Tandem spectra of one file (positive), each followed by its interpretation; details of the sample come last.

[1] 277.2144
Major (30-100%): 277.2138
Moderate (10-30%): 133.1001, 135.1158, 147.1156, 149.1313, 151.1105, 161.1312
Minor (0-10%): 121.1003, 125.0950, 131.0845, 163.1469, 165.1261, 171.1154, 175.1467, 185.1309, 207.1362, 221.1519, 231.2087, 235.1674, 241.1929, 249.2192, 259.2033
Ion formula C18H29O2+; adduct and structure open. May be an in-source fragment. (p = 1.00). Observed at 587 s.

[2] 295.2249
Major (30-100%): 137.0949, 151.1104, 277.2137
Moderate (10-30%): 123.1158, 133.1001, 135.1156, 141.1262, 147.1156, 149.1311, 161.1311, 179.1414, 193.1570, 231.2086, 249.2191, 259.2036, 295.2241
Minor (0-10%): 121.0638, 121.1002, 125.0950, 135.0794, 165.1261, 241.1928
Ion formula C18H31O3+; adduct and structure open. (p = 1.00). Observed at 588 s.

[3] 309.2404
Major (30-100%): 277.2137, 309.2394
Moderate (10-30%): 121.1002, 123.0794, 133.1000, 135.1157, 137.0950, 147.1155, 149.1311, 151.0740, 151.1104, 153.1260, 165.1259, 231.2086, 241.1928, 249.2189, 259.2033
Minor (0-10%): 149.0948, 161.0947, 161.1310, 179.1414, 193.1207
Ion formula C19H33O3+; adduct and structure open. Likely class: Fatty Acyls. (p = 1.00). Observed at 590 s.

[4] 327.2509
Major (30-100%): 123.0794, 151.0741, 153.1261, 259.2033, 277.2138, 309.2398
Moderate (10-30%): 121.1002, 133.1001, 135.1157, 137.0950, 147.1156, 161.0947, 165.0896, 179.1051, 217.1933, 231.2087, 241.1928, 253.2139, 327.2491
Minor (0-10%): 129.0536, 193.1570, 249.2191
Likely formula C19H34O4 ([M+H]+, ion C19H35O4+). (p = 0.92). Observed at 590 s.

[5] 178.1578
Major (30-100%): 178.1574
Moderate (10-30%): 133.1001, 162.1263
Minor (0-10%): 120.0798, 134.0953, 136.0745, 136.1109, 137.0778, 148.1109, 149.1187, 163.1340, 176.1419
Peaks explained: 162.1263 C11H16N+, 134.0953 C9H12N+, 133.1001 C10H13+, 120.0798 C8H10N+. Likely formula C12H19N ([M+H]+, ion C12H20N+). Likely class: Benzene and substituted derivatives. (p = 0.98). Observed at 592 s.
Candidates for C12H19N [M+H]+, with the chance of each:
  2,6-Diisopropylaniline, CC(C)c1cccc(C(C)C)c1N: 0.31
  something else: 0.69

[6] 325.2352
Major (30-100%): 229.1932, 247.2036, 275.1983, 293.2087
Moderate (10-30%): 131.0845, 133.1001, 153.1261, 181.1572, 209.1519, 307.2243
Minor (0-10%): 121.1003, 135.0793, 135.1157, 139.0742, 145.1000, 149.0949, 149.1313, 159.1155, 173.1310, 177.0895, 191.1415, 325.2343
Ion formula C19H33O4+; adduct and structure open. (p = 1.00). Observed at 598 s.

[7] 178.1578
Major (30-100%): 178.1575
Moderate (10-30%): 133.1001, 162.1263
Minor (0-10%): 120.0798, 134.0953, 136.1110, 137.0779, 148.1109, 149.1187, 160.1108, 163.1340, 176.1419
Fragment formulas: 162.1263 C11H16N+, 133.1001 C10H13+. Likely formula C12H19N ([M+H]+, ion C12H20N+). (p = 0.98). Observed at 598 s.
Candidates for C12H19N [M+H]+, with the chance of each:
  2,6-Diisopropylaniline, CC(C)c1cccc(C(C)C)c1N: 0.31
  something else: 0.69

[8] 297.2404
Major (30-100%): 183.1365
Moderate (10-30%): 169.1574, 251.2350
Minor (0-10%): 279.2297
Main product ions: 279.2297 C18H31O2+, 251.2350 C17H31O+, 183.1365 C11H19O2+, 169.1574 C11H21O+. Ion formula C18H33O3+; adduct and structure open. (p = 0.99). Observed at 599 s.

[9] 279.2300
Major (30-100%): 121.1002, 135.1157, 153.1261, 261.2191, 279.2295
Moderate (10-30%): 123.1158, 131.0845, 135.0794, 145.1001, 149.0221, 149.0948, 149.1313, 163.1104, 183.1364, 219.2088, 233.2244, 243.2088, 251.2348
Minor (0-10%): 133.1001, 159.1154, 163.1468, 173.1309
Ion formula C18H31O2+; adduct and structure open. (p = 1.00). Observed at 600 s.

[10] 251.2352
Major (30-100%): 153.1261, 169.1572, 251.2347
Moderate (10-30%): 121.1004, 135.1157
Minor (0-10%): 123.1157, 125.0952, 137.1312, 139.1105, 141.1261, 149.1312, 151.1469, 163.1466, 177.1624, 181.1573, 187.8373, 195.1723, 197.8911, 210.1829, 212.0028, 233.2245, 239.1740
Ion formula C17H31O+; adduct and structure open. This ion alone may not settle the call. (p = 0.98). Observed at 602 s.

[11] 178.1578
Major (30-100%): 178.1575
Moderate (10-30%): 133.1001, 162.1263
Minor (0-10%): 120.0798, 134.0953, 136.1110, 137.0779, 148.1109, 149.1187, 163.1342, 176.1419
Peaks explained: 162.1263 C11H16N+, 134.0953 C9H12N+, 133.1001 C10H13+, 120.0798 C8H10N+. Likely formula C12H19N ([M+H]+, ion C12H20N+). Likely class: Benzene and substituted derivatives. (p = 0.98). Observed at 604 s.
Candidates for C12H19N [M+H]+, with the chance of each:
  2,6-Diisopropylaniline, CC(C)c1cccc(C(C)C)c1N: 0.31
  something else: 0.69

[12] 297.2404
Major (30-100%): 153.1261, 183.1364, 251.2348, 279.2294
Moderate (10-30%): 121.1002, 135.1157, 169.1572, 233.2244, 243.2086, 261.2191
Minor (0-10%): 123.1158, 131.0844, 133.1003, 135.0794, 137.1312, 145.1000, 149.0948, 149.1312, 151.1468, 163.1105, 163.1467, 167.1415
Ion formula C18H33O3+; adduct and structure open. (p = 1.00). Observed at 605 s.

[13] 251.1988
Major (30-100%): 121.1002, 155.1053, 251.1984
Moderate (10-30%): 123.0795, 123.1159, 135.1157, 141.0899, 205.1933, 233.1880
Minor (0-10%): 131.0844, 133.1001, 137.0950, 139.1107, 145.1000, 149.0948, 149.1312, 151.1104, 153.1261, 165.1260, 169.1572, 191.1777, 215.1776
Fragment formulas: 233.1880 C16H25O+, 205.1933 C15H25+, 155.1053 C9H15O2+, 141.0899 C8H13O2+, 135.1157 C10H15+, 121.1002 C9H13+. Ion formula C16H27O2+; adduct and structure open. (p = 1.00). Observed at 607 s.

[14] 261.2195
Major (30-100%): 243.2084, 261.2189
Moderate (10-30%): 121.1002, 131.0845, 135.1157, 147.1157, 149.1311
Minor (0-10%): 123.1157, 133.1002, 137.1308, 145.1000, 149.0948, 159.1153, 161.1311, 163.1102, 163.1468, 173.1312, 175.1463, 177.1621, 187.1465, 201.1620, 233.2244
Fragment formulas: 243.2084 C18H27+, 147.1157 C11H15+, 135.1157 C10H15+, 121.1002 C9H13+. Ion formula C18H29O+; adduct and structure open. (p = 1.00) Co-elutes with scan 12, which gives this ion as a fragment: possibly formed in the source. Observed at 608 s.

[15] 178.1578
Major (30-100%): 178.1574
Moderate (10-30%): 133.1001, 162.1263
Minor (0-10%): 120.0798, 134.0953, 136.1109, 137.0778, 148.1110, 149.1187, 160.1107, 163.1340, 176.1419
Likely formula C12H19N ([M+H]+, ion C12H20N+). (p = 0.98). Observed at 610 s.
Candidates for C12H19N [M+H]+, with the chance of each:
  2,6-Diisopropylaniline, CC(C)c1cccc(C(C)C)c1N: 0.31
  something else: 0.69

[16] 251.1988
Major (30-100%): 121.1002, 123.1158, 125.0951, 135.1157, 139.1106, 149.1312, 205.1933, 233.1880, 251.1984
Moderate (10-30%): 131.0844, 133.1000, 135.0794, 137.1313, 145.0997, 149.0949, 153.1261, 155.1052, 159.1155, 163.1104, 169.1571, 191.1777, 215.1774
Fragment formulas: 205.1933 C15H25+, 135.1157 C10H15+, 125.0951 C8H13O+, 121.1002 C9H13+. Ion formula C16H27O2+; adduct and structure open. (p = 1.00). Observed at 614 s.

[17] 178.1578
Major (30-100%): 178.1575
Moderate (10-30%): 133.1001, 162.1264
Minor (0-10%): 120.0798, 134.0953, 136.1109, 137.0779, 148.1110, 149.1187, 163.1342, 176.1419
Likely formula C12H19N ([M+H]+, ion C12H20N+). (p = 0.98). Observed at 616 s.
Candidates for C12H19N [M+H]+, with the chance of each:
  2,6-Diisopropylaniline, CC(C)c1cccc(C(C)C)c1N: 0.31
  something else: 0.69

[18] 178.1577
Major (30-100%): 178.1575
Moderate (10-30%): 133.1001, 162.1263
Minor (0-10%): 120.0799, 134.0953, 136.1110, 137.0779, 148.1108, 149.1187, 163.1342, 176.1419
Likely formula C12H19N ([M+H]+, ion C12H20N+). (p = 0.98). Observed at 622 s.
Candidates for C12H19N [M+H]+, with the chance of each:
  2,6-Diisopropylaniline, CC(C)c1cccc(C(C)C)c1N: 0.31
  something else: 0.69

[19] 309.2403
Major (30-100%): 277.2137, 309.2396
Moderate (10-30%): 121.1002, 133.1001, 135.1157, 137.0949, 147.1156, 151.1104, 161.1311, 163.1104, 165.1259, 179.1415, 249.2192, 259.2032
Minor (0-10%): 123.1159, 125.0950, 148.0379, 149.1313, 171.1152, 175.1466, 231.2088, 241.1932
Ion formula C19H33O3+; adduct and structure open. (p = 1.00). Observed at 626 s.

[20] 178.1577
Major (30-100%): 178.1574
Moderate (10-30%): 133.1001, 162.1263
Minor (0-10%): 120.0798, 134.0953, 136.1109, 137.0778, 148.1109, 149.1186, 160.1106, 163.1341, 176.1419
Likely formula C12H19N ([M+H]+, ion C12H20N+). (p = 0.98). Observed at 629 s.
Candidates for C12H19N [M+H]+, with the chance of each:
  2,6-Diisopropylaniline, CC(C)c1cccc(C(C)C)c1N: 0.31
  something else: 0.69

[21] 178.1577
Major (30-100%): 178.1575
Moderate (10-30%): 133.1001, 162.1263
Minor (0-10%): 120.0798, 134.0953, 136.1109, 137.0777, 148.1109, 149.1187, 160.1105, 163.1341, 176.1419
Likely formula C12H19N ([M+H]+, ion C12H20N+). (p = 0.98). Observed at 635 s.
Candidates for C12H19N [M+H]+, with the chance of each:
  2,6-Diisopropylaniline, CC(C)c1cccc(C(C)C)c1N: 0.31
  something else: 0.69

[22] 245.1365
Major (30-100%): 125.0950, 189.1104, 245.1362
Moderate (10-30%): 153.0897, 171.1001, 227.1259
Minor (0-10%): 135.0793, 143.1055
Assigned ions: 189.1104 C9H17O4+, 171.1001 C9H15O3+, 125.0950 C8H13O+. Ion formula C12H21O5+; adduct and structure open. (p = 0.98). Observed at 637 s.

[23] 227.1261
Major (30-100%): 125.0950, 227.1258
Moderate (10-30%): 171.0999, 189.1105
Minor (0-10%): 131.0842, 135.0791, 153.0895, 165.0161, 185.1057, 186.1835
Ion formula C12H19O4+; adduct and structure open. (p = 0.91). Observed at 638 s.

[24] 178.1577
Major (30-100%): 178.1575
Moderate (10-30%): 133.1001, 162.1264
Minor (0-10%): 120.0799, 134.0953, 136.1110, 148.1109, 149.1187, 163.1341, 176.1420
Likely formula C12H19N ([M+H]+, ion C12H20N+). (p = 0.98). Observed at 641 s.
Candidates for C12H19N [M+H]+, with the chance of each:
  2,6-Diisopropylaniline, CC(C)c1cccc(C(C)C)c1N: 0.31
  something else: 0.69

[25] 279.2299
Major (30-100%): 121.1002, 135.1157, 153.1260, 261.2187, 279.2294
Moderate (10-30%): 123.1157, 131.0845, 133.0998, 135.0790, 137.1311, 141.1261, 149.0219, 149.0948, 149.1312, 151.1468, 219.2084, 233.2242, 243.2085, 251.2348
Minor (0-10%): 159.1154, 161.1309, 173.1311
Ion formula C18H31O2+; adduct and structure open. May be an in-source fragment. (p = 1.00). Observed at 645 s.

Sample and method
Listed for the study as a whole: Synechococcus, environmental samples
Mass spectrometer: Orbitrap Fusion
Preparation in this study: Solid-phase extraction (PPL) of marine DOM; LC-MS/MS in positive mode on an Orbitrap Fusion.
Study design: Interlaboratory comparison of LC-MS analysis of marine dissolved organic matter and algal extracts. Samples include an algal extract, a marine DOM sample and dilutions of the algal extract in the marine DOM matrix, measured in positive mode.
Method: positive mode MS2, Orbitrap Fusion
Material: algal extract
Dataset: DOM Interlab-LCMS 2021 - lab20
Accession: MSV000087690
